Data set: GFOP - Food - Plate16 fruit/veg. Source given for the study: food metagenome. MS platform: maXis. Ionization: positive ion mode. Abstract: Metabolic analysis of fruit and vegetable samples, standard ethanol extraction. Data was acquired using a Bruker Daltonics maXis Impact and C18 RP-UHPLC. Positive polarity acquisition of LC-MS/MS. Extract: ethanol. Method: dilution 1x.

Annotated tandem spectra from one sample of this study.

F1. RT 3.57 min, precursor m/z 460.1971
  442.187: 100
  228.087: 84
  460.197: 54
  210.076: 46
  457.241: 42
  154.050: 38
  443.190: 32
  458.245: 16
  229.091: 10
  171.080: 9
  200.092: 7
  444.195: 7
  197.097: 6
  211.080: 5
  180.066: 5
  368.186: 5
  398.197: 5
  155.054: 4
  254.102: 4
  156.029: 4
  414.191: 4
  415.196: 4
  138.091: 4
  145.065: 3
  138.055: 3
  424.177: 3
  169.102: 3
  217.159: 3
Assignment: Best ion formula, uncertain: C24H30NO8+. (p = 0.69).
Assigned peaks: 154.050 C7H8NO3+; 171.080 C12H11O+; 180.066 C9H10NO3+; 197.097 C14H13O+; 200.092 C9H14NO4+; 210.076 C10H12NO4+; 228.087 C10H14NO5+; 368.186 C22H26NO4+ (C2H4O4 lost); 398.197 C23H28NO5+ (CH2O3 lost); 442.187 C24H28NO7+ (H2O lost); 460.197 precursor

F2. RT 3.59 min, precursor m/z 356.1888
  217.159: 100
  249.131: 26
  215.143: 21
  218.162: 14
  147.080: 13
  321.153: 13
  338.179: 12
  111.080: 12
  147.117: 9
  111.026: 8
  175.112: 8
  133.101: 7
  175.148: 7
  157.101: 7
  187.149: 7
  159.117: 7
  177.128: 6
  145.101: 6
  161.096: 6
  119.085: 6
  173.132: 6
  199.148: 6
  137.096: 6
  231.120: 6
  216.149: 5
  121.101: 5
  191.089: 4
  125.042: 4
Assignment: Composition C18H30NO4S+; not identified further. (p = 0.93).
Assigned peaks: 111.026 C6H7S+; 111.080 C7H11O+; 119.085 C9H11+; 121.101 C9H13+; 125.042 C7H9S+; 133.101 C10H13+; 137.096 C9H13O+; 145.101 C11H13+; 147.080 C10H11O+; 147.117 C11H15+; 157.101 C12H13+ (C6H17NO4S lost); 159.117 C12H15+ (C6H15NO4S lost); 161.096 C11H13O+ (C7H17NO3S lost); 173.132 C13H17+ (C5H13NO4S lost); 175.112 C12H15O+ (C6H15NO3S lost); 175.148 C13H19+ (C5H11NO4S lost); 177.128 C12H17O+ (C6H13NO3S lost); 191.089 C12H15S+ (C6H15NO4 lost); 199.148 C15H19+ (C3H11NO4S lost); 215.143 C15H19O+ (C3H11NO3S lost); 217.159 C15H21O+ (C3H9NO3S lost); 231.120 C15H19S+ (C3H11NO4 lost); 249.131 C15H21OS+ (C3H9NO3 lost); 321.153 C18H25O3S+ (H2O + NH3 lost); 338.179 C18H28NO3S+ (H2O lost)

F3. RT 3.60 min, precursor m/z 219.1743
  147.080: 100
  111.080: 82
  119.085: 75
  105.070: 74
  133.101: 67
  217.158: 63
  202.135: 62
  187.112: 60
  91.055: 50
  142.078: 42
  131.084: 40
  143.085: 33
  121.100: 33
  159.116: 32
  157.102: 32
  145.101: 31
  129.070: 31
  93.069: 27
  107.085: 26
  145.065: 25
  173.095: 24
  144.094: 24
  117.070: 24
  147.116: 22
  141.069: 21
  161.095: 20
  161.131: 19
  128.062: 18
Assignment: Composition C15H23O+; not identified further. (p = 1.00).
Assigned peaks: 91.055 C7H7+ (C8H16O lost); 105.070 C8H9+ (C7H14O lost); 107.085 C8H11+ (C7H12O lost); 111.080 C7H11O+ (C8H12 lost); 117.070 C9H9+ (C6H14O lost); 119.085 C9H11+ (C6H12O lost); 131.084 C10H11+ (C5H12O lost); 133.101 C10H13+ (C5H10O lost); 144.094 C11H12+•; 145.101 C11H13+ (C4H10O lost); 147.080 C10H11O+ (C5H12 lost); 147.116 C11H15+ (C4H8O lost); 159.116 C12H15+ (C3H8O lost); 161.095 C11H13O+ (C4H10 lost)

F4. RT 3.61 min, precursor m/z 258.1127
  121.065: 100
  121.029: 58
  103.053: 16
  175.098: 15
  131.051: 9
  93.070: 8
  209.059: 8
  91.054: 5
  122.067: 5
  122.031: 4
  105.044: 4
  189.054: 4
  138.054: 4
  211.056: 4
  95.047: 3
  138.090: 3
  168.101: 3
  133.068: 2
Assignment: Composition C15H16NO3+; not identified further. (p = 1.00).
Assigned peaks: 91.054 C7H7+ (C8H9NO3 lost); 93.070 C7H9+ (C8H7NO3 lost); 103.053 C8H7+ (C7H9NO3 lost); 121.029 C7H5O2+ (C8H11NO lost); 121.065 C8H9O+ (C7H7NO2 lost); 189.054 C11H9O3+ (C4H7N lost); 209.059 C14H9O2+ (CH7NO lost)

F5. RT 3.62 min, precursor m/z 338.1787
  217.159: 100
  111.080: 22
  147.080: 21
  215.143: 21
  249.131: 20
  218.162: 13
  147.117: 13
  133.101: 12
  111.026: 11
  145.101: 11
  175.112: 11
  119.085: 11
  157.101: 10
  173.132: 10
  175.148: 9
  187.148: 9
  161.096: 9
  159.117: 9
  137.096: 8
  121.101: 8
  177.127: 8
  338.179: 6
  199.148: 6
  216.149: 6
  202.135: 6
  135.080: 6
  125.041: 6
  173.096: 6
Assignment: Composition C18H28NO3S+; not identified further. (p = 0.98).
Assigned peaks: 111.026 C6H7S+; 111.080 C7H11O+; 119.085 C9H11+; 121.101 C9H13+; 125.041 C7H9S+; 133.101 C10H13+; 135.080 C9H11O+; 137.096 C9H13O+; 145.101 C11H13+ (C7H15NO3S lost); 147.080 C10H11O+ (C8H17NO2S lost); 147.117 C11H15+ (C7H13NO3S lost); 157.101 C12H13+ (C6H15NO3S lost); 159.117 C12H15+ (C6H13NO3S lost); 161.096 C11H13O+ (C7H15NO2S lost); 173.096 C12H13O+ (C6H15NO2S lost); 173.132 C13H17+ (C5H11NO3S lost); 175.112 C12H15O+ (C6H13NO2S lost); 175.148 C13H19+ (C5H9NO3S lost); 177.127 C12H17O+ (C6H11NO2S lost); 187.148 C14H19+ (C4H9NO3S lost); 199.148 C15H19+ (C3H9NO3S lost); 215.143 C15H19O+ (C3H9NO2S lost); 217.159 C15H21O+ (C3H7NO2S lost); 249.131 C15H21OS+ (C3H7NO2 lost); 338.179 precursor

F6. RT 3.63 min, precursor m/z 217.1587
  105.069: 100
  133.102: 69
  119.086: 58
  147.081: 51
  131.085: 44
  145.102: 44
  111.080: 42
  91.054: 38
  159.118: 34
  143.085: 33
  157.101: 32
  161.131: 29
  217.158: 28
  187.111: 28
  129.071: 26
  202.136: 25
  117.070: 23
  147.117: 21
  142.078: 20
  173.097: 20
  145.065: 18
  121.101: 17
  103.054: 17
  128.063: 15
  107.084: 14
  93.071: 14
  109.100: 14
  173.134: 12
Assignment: Composition C15H21O+; not identified further. (p = 1.00).
Assigned peaks: 91.054 C7H7+ (C8H14O lost); 93.071 C7H9+ (C8H12O lost); 103.054 C8H7+ (C7H14O lost); 105.069 C8H9+ (C7H12O lost); 109.100 C8H13+ (C7H8O lost); 111.080 C7H11O+ (C8H10 lost); 117.070 C9H9+ (C6H12O lost); 119.086 C9H11+ (C6H10O lost); 121.101 C9H13+ (C6H8O lost); 128.063 C10H8+•; 131.085 C10H11+ (C5H10O lost); 133.102 C10H13+ (C5H8O lost); 142.078 C11H10+•; 143.085 C11H11+ (C4H10O lost); 145.065 C10H9O+ (C5H12 lost); 145.102 C11H13+ (C4H8O lost); 147.081 C10H11O+ (C5H10 lost); 147.117 C11H15+ (C4H6O lost); 157.101 C12H13+ (C3H8O lost); 159.118 C12H15+ (C3H6O lost); 161.131 C12H17+ (C3H4O lost); 187.111 C13H15O+ (C2H6 lost); 217.158 precursor

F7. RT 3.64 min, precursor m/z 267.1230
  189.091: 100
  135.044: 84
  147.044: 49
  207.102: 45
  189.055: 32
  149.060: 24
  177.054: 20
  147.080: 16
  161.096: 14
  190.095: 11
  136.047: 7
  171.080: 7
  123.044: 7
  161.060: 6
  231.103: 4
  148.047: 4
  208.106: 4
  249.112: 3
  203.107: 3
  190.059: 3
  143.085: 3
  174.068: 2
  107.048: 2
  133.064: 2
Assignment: Composition C14H19O5+; not identified further. Class: Coumarans. (p = 0.99).
Assigned peaks: 123.044 C7H7O2+ (C7H12O3 lost); 135.044 C8H7O2+ (C6H12O3 lost); 147.044 C9H7O2+ (C5H12O3 lost); 147.080 C10H11O+ (C4H8O4 lost); 149.060 C9H9O2+ (C5H10O3 lost); 161.060 C10H9O2+ (C4H10O3 lost); 161.096 C11H13O+ (C3H6O4 lost); 171.080 C12H11O+ (C2H8O4 lost); 177.054 C10H9O3+ (C4H10O2 lost); 189.055 C11H9O3+ (C3H10O2 lost); 189.091 C12H13O2+ (C2H6O3 lost); 207.102 C12H15O3+ (C2H4O2 lost)

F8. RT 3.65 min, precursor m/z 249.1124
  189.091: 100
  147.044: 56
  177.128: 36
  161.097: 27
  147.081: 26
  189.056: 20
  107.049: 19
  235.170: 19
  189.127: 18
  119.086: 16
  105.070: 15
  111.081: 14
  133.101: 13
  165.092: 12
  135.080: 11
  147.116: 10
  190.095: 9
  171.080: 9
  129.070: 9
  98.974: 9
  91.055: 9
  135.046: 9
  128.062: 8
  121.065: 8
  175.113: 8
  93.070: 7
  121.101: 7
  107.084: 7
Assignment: Composition C14H17O4+; not identified further. (p = 0.98).
Assigned peaks: 93.070 C7H9+ (C7H8O4 lost); 105.070 C8H9+ (C6H8O4 lost); 107.049 C7H7O+ (C7H10O3 lost); 111.081 C7H11O+ (C7H6O3 lost); 119.086 C9H11+ (C5H6O4 lost); 121.065 C8H9O+ (C6H8O3 lost); 121.101 C9H13+ (C5H4O4 lost); 129.070 C10H9+ (C4H8O4 lost); 133.101 C10H13+ (C4H4O4 lost); 135.080 C9H11O+ (C5H6O3 lost); 147.044 C9H7O2+ (C5H10O2 lost); 147.081 C10H11O+ (C4H6O3 lost); 165.092 C10H13O2+ (C4H4O2 lost); 171.080 C12H11O+ (C2H6O3 lost); 177.128 C12H17O+ (C2O3 lost); 189.091 C12H13O2+ (C2H4O2 lost)
Ranked candidates for C14H16O4 [M+H]+: Gelastatin B, CC=CC=CC=C1C=C(CCC(=O)O)C(=O)OC1: 5%; COC1=CC(=O)C2CC=CC3CC(=O)OC1C32C: 4%; CC(=O)OC1C=CC(=O)C2=CC(=O)CC(C)C21C: 4%; other: 87%

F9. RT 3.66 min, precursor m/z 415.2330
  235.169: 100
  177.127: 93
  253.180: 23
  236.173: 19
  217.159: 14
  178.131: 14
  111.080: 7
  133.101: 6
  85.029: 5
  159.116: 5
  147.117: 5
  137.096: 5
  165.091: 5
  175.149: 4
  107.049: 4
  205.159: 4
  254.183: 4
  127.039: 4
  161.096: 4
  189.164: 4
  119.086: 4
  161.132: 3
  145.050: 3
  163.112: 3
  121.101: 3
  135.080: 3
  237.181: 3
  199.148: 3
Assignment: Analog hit: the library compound | CC(=O)CCC1=C(C)C(OC2OC(CO)C(O)C(O)C2O)C(O)CC1(C)C | [M+H-H2O]+ | delta +44.0262 | +C2H4O. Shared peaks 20, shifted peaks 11. That gives C21H35O8+. The formula is firmer than the structure.
Assigned peaks: 85.029 C4H5O2+; 111.080 C7H11O+; 119.086 C9H11+; 121.101 C9H13+; 127.039 C6H7O3+; 133.101 C10H13+; 135.080 C9H11O+; 137.096 C9H13O+; 145.050 C6H9O4+; 147.117 C11H15+; 161.096 C11H13O+; 163.112 C11H15O+; 177.127 C12H17O+; 217.159 C15H21O+ (C6H14O7 lost); 235.169 C15H23O2+ (C6H12O6 lost); 253.180 C15H25O3+ (C6H10O5 lost)

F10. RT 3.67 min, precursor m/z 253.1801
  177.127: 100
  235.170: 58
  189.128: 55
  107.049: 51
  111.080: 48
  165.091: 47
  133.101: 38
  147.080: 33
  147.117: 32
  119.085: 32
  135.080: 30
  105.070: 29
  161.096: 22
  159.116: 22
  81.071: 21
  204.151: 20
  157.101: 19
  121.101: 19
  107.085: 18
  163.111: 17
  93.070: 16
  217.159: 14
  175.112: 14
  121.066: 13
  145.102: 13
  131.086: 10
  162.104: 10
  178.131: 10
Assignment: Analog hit: 3-Hydroxy-5-isopropylidene-3,8-dimethyl-2,3,3a,4,5,8a-hexahydro-6(1H)-azulenone | CC(C)=C1CC2C(=C(C)CC1=O)CCC2(C)O | [M+H]+ | delta +18.0106 | +H2O. 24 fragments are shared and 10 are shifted. Ion formula C15H25O3+. The link is tentative. May be an in-source fragment of F9.
Assigned peaks: 81.071 C6H9+ (C9H16O3 lost); 93.070 C7H9+ (C8H16O3 lost); 105.070 C8H9+ (C7H16O3 lost); 107.049 C7H7O+ (C8H18O2 lost); 107.085 C8H11+ (C7H14O3 lost); 111.080 C7H11O+ (C8H14O2 lost); 119.085 C9H11+ (C6H14O3 lost); 121.101 C9H13+ (C6H12O3 lost); 131.086 C10H11+ (C5H14O3 lost); 133.101 C10H13+ (C5H12O3 lost); 135.080 C9H11O+ (C6H14O2 lost); 147.117 C11H15+ (C4H10O3 lost); 157.101 C12H13+ (C3H12O3 lost); 159.116 C12H15+ (C3H10O3 lost); 162.104 C11H14O+•; 163.111 C11H15O+ (C4H10O2 lost); 165.091 C10H13O2+ (C5H12O lost); 175.112 C12H15O+ (C3H10O2 lost); 177.127 C12H17O+ (C3H8O2 lost); 217.159 C15H21O+ (2 H2O lost); 235.170 C15H23O2+ (H2O lost)

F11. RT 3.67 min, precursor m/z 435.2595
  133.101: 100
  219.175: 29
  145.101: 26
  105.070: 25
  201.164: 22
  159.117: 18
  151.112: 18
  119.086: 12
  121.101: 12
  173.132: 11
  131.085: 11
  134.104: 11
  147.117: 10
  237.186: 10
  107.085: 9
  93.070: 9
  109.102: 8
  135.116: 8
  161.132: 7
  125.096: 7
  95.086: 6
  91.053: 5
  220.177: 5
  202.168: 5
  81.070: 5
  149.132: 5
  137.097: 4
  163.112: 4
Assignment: C21H39O9+; most likely C21H38O9 as [M+H]+. No structure assigned. (p = 0.97).
Assigned peaks: 81.070 C6H9+; 91.053 C7H7+; 93.070 C7H9+; 95.086 C7H11+; 105.070 C8H9+; 107.085 C8H11+; 109.102 C8H13+; 119.086 C9H11+; 121.101 C9H13+; 125.096 C8H13O+; 131.085 C10H11+; 133.101 C10H13+; 135.116 C10H15+; 137.097 C9H13O+; 145.101 C11H13+; 147.117 C11H15+; 149.132 C11H17+; 151.112 C10H15O+; 159.117 C12H15+; 161.132 C12H17+; 173.132 C13H17+; 201.164 C15H21+; 219.175 C15H23O+; 237.186 C15H25O2+ (C6H14O7 lost)

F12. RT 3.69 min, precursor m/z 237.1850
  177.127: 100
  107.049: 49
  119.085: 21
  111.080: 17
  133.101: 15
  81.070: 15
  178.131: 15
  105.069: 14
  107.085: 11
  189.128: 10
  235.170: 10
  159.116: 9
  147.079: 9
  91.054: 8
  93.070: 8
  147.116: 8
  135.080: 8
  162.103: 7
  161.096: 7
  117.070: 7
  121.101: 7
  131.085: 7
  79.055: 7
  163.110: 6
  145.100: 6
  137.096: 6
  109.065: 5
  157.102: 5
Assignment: C15H25O2+; most likely C15H24O2 as [M+H]+. No structure assigned. (p = 0.98).
Assigned peaks: 79.055 C6H7+ (C9H18O2 lost); 81.070 C6H9+ (C9H16O2 lost); 91.054 C7H7+ (C8H18O2 lost); 93.070 C7H9+ (C8H16O2 lost); 105.069 C8H9+ (C7H16O2 lost); 107.049 C7H7O+ (C8H18O lost); 107.085 C8H11+ (C7H14O2 lost); 109.065 C7H9O+ (C8H16O lost); 111.080 C7H11O+ (C8H14O lost); 117.070 C9H9+ (C6H16O2 lost); 119.085 C9H11+ (C6H14O2 lost); 121.101 C9H13+ (C6H12O2 lost); 133.101 C10H13+ (C5H12O2 lost); 135.080 C9H11O+ (C6H14O lost); 137.096 C9H13O+ (C6H12O lost); 159.116 C12H15+ (C3H10O2 lost); 177.127 C12H17O+ (C3H8O lost); 189.128 C13H17O+ (C2H8O lost)

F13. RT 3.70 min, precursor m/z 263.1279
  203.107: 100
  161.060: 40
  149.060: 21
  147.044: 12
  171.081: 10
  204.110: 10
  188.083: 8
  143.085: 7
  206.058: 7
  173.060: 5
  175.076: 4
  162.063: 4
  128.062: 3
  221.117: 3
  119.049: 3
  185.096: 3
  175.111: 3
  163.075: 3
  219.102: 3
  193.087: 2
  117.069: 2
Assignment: Composition C15H19O4+; not identified further. (p = 1.00).
Assigned peaks: 143.085 C11H11+ (C4H8O4 lost); 147.044 C9H7O2+ (C6H12O2 lost); 149.060 C9H9O2+ (C6H10O2 lost); 161.060 C10H9O2+ (C5H10O2 lost); 171.081 C12H11O+ (C3H8O3 lost); 173.060 C11H9O2+ (C4H10O2 lost); 203.107 C13H15O2+ (C2H4O2 lost)

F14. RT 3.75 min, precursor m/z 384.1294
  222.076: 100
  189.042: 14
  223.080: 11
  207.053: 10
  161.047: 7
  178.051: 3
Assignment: C17H22NO9+; most likely C17H21NO9 as [M+H]+. No structure assigned. (p = 0.99).
Assigned peaks: 189.042 C10H7NO3+•; 207.053 C10H9NO4+•; 222.076 C11H12NO4+ (C6H10O5 lost)

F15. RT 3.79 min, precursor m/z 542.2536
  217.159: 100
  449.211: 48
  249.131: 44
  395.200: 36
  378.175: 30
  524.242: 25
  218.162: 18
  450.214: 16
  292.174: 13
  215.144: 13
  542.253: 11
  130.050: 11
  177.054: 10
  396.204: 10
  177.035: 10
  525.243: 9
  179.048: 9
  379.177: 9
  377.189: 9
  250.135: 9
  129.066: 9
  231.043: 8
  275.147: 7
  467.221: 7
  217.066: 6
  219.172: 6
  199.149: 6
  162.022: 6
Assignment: C25H40N3O8S+; most likely C25H39N3O8S as [M+H]+. No structure assigned. Class: Carboxylic acids and derivatives. (p = 0.92).
Assigned peaks: 129.066 C5H9N2O2+; 130.050 C5H8NO3+; 162.022 C5H8NO3S+; 177.054 C10H9O3+; 199.149 C15H19+; 217.159 C15H21O+; 249.131 C15H21OS+; 275.147 C17H23OS+; 292.174 C17H26NOS+; 377.189 C20H29N2O3S+ (C5H11NO5 lost); 378.175 C23H26N2OS+•; 395.200 C20H31N2O4S+ (C5H9NO4 lost); 449.211 C23H33N2O5S+ (C2H7NO3 lost); 467.221 C23H35N2O6S+ (C2H5NO2 lost); 524.242 C25H38N3O7S+ (H2O lost); 542.253 precursor

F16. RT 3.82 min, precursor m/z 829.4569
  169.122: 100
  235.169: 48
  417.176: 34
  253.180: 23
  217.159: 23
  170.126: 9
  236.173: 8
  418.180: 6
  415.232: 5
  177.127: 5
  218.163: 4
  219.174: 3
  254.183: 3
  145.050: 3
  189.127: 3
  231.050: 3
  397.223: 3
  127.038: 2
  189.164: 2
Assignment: Composition C42H69O16+; not identified further. (p = 0.98).
Assigned peaks: 169.122 C10H17O2+; 177.127 C12H17O+; 217.159 C15H21O+; 235.169 C15H23O2+; 253.180 C15H25O3+; 415.232 C21H35O8+; 417.176 C19H29O10+

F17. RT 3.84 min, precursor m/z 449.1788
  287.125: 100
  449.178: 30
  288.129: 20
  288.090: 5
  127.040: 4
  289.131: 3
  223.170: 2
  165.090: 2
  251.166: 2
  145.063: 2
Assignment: C21H30NaO9+; most likely C21H30O9 as [M+Na]+. No structure assigned. (p = 0.96).
Assigned peaks: 127.040 C6H7O3+; 287.125 C15H20NaO4+ (C6H10O5 lost); 449.178 precursor

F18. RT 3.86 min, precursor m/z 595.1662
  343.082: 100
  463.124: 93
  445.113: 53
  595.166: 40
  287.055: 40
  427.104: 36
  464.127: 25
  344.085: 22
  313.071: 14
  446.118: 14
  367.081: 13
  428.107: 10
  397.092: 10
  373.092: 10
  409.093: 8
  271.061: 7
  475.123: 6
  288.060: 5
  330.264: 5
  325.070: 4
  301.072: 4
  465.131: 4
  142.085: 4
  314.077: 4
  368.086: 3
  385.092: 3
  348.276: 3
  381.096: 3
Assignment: Composition C27H31O15+; not identified further. Class: Flavonoids. (p = 1.00).
Assigned peaks: 271.061 C15H11O5+; 287.055 C15H11O6+; 313.071 C17H13O6+; 325.070 C18H13O6+; 343.082 C18H15O7+; 367.081 C20H15O7+; 373.092 C19H17O8+; 397.092 C21H17O8+ (C6H14O7 lost); 427.104 C22H19O9+ (C5H12O6 lost); 445.113 C22H21O10+ (C5H10O5 lost); 463.124 C22H23O11+ (C5H8O4 lost); 475.123 C23H23O11+ (C4H8O4 lost); 595.166 precursor

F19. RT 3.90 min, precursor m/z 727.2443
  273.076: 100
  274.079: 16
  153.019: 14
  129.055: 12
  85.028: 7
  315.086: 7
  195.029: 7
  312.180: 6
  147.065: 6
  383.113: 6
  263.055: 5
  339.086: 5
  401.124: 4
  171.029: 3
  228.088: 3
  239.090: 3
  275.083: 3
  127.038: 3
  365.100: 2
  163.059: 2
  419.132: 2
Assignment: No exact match. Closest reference: Theaflavanoside II, CC1OC(OC2C(Oc3cc(O)c4c(c3)OC(c3ccc(O)cc3)CC4=O)OC(COC3OCC(O)C(O)C3O)C(O)C2O)C(O)C(O)C1O ([M+H]+ 713.2287), shifted by +14.0157 (+CH2). (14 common, 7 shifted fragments) That gives C33H42O18 ([M+H]+). Treat the relationship as a lead only.
Assigned peaks: 85.028 C4H5O2+; 129.055 C6H9O3+; 147.065 C6H11O4+; 153.019 C7H5O4+; 171.029 C7H7O5+; 195.029 C9H7O5+; 273.076 C15H13O5+; 315.086 C17H15O6+; 339.086 C19H15O6+; 383.113 C21H19O7+; 401.124 C21H21O8+; 419.132 C21H23O9+

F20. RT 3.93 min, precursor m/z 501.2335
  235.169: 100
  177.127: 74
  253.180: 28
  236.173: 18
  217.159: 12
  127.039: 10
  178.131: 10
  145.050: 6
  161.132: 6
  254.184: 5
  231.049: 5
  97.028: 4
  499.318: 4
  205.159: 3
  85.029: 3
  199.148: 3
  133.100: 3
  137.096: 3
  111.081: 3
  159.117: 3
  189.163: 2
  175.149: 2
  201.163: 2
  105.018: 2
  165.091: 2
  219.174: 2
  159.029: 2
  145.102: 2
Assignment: C24H37O11+; most likely C24H36O11 as [M+H]+. No structure assigned. (p = 0.94).
Assigned peaks: 127.039 C6H7O3+; 145.050 C6H9O4+; 161.132 C12H17+; 177.127 C12H17O+; 217.159 C15H21O+; 231.049 C9H11O7+; 235.169 C15H23O2+; 253.180 C15H25O3+

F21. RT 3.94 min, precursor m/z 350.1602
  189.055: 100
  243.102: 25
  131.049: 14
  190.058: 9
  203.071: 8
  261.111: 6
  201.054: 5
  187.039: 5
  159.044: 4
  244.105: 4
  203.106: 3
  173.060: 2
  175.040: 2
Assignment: Composition C18H24NO6+; not identified further. (p = 0.99).
Assigned peaks: 131.049 C9H7O+; 187.039 C11H7O3+ (C7H17NO3 lost); 189.055 C11H9O3+ (C7H15NO3 lost); 201.054 C12H9O3+ (C6H15NO3 lost); 203.071 C12H11O3+ (C6H13NO3 lost); 243.102 C15H15O3+ (C3H9NO3 lost); 261.111 C15H17O4+ (C3H7NO2 lost)

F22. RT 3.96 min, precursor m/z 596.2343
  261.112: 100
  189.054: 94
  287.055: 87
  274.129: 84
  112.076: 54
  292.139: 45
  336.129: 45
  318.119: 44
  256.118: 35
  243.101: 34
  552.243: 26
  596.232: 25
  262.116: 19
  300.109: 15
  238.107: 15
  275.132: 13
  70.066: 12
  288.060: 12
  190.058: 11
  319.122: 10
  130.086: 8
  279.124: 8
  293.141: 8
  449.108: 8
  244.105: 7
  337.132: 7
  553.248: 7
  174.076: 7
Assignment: C28H38NO13+; most likely C28H37NO13 as [M+H]+. No structure assigned. (p = 0.91).
Assigned peaks: 112.076 C6H10NO+; 130.086 C6H12NO2+; 174.076 C7H12NO4+; 189.054 C11H9O3+; 238.107 C12H16NO4+; 243.101 C15H15O3+; 256.118 C12H18NO5+; 261.112 C15H17O4+; 274.129 C12H20NO6+; 287.055 C15H11O6+; 292.139 C12H22NO7+; 300.109 C13H18NO7+; 318.119 C13H20NO8+; 336.129 C13H22NO9+; 449.108 C21H21O11+ (C7H17NO2 lost); 552.243 C27H38NO11+ (CO2 lost); 596.232 precursor
